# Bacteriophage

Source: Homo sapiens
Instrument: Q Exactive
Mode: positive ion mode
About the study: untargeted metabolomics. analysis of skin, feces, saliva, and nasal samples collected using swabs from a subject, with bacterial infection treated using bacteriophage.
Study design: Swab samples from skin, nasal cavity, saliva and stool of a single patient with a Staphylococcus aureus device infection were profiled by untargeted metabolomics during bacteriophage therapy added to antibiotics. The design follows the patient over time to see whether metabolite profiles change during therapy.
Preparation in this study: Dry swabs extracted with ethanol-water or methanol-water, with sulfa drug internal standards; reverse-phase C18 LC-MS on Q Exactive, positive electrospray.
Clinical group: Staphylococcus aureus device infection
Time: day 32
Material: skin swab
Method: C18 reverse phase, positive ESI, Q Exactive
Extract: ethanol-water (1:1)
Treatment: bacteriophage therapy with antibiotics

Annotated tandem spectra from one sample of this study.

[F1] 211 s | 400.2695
mz = 60.081 | abundance = 179 | assignment = C3H10N+
mz = 71.086 | abundance = 385 | assignment = C5H11+
mz = 81.070 | abundance = 87 | assignment = C6H9+
mz = 85.029 | abundance = 443 | assignment = C4H5O2+
mz = 95.086 | abundance = 105 | assignment = C7H11+
mz = 99.080 | abundance = 390 | assignment = C6H11O+
mz = 107.049 | abundance = 51 | assignment = C7H7O+
mz = 117.091 | abundance = 46 | assignment = C6H13O2+
mz = 123.080 | abundance = 90 | assignment = C8H11O+
mz = 140.135 | abundance = 47
mz = 145.050 | abundance = 60 | assignment = C6H9O4+
mz = 149.133 | abundance = 69 | assignment = C11H17+
mz = 161.132 | abundance = 74 | assignment = C12H17+
mz = 197.153 | abundance = 174 | assignment = C12H21O2+
mz = 385.885 | abundance = 38
mz = 400.269 | abundance = 999 | assignment = C21H38NO6+ (precursor)
Interpretation: Lipid: CAR 14:2;O2 (C21H37NO6, [M+H]+).

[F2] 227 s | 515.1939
mz = 51.981 | abundance = 30
mz = 73.029 | abundance = 63 | assignment = C3H5O2+
mz = 89.060 | abundance = 56
mz = 91.054 | abundance = 41 | assignment = C7H7+
mz = 133.085 | abundance = 67
mz = 179.001 | abundance = 121
mz = 189.044 | abundance = 94
mz = 191.060 | abundance = 165
mz = 197.012 | abundance = 781
mz = 199.046 | abundance = 34
mz = 209.070 | abundance = 42
mz = 215.023 | abundance = 280 | assignment = C6H7N4O3S+
mz = 237.044 | abundance = 37
mz = 244.749 | abundance = 39
mz = 295.085 | abundance = 999 | assignment = C12H15N4O3S+
mz = 313.097 | abundance = 291 | assignment = C12H17N4O4S+
mz = 384.696 | abundance = 49
mz = 399.113 | abundance = 155 | assignment = C22H18F3N2S+
mz = 482.073 | abundance = 38
mz = 515.197 | abundance = 63 | assignment = C23H30F3N4O4S+ (precursor)
Interpretation: Formula C23H29F3N4O4S ([M+H]+), rings plus double bonds: 10. No structure assigned.

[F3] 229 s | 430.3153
mz = 55.055 | abundance = 38
mz = 57.018 | abundance = 29
mz = 60.081 | abundance = 148 | assignment = C3H10N+
mz = 67.055 | abundance = 56 | assignment = C5H7+
mz = 69.070 | abundance = 51 | assignment = C5H9+
mz = 81.070 | abundance = 89 | assignment = C6H9+
mz = 83.086 | abundance = 43 | assignment = C6H11+
mz = 83.897 | abundance = 32
mz = 85.029 | abundance = 999 | assignment = C4H5O2+
mz = 93.070 | abundance = 52 | assignment = C7H9+
mz = 95.086 | abundance = 120 | assignment = C7H11+
mz = 107.086 | abundance = 64 | assignment = C8H11+
mz = 109.101 | abundance = 80 | assignment = C8H13+
mz = 121.101 | abundance = 83 | assignment = C9H13+
mz = 127.112 | abundance = 42 | assignment = C8H15O+
mz = 135.117 | abundance = 99 | assignment = C10H15+
mz = 144.102 | abundance = 48 | assignment = C7H14NO2+
mz = 145.050 | abundance = 120 | assignment = C6H9O4+
mz = 171.950 | abundance = 39
mz = 191.179 | abundance = 69 | assignment = C14H23+
mz = 209.153 | abundance = 40
mz = 412.185 | abundance = 48
mz = 418.115 | abundance = 40
mz = 430.317 | abundance = 863 | assignment = C23H44NO6+ (precursor)
Interpretation: Fragments are those of a acylcarnitine. Mass fits CAR 16:1;O2, C23H43NO6, as [M+H]+.
